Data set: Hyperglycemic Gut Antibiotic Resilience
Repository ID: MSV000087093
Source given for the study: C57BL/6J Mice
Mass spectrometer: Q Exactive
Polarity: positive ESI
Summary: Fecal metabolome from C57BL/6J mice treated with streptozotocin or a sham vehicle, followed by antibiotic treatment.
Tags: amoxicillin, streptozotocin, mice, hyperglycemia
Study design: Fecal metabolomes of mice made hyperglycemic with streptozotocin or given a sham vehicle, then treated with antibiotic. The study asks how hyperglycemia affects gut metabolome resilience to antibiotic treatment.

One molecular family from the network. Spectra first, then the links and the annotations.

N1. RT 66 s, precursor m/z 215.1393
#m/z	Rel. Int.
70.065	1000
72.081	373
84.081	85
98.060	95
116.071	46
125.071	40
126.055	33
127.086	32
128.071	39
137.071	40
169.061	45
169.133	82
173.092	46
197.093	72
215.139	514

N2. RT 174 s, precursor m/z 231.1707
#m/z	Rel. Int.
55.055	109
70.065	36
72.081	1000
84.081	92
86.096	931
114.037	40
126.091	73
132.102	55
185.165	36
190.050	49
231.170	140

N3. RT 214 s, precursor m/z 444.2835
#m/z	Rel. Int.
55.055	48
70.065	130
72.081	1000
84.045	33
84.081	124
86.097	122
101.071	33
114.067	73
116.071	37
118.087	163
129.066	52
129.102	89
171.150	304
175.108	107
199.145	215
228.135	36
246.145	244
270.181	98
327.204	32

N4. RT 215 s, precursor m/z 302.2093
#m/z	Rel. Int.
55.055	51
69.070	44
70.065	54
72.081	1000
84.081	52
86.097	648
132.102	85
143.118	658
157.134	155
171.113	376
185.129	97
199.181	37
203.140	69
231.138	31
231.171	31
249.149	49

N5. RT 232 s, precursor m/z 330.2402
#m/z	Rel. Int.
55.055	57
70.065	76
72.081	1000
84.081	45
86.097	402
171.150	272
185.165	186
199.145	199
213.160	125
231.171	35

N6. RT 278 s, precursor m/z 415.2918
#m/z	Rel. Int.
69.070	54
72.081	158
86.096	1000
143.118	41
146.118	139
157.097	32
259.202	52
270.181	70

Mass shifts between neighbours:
N5 vs N2: delta m/z 99.069, +C5H9NO
N2 vs N1: delta m/z 16.031, +CH4
N6 vs N2: delta m/z 184.121, +C9H16N2O2
N5 vs N4: delta m/z 28.031, +C2H4
N3 vs N5: delta m/z 114.043, +C4H6N2O2

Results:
N2: C11H22N2O3, [M+H]+: ValylIsoleucine or an isomer (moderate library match). CCC(C)C(NC(=O)C(N)C(C)C)C(=O)O
N5: Propagated from N2 (+C5H9NO): C16H31N3O4 as [M+H]+. Probably a valine-size residue added; the site is not known.
N1: Likely formula C10H18N2O3 ([M+H]+, ion C10H19N2O3+).
N6: Likely formula C20H38N4O5 ([M+H]+, ion C20H39N4O5+).
N4: Fragments: 143.118 C7H15N2O+, 72.081 C4H10N+. Likely formula C14H27N3O4 ([M+H]+, ion C14H28N3O4+). Confidence 0.97.
N3: Likely formula C20H37N5O6 ([M+H]+, ion C20H38N5O6+).
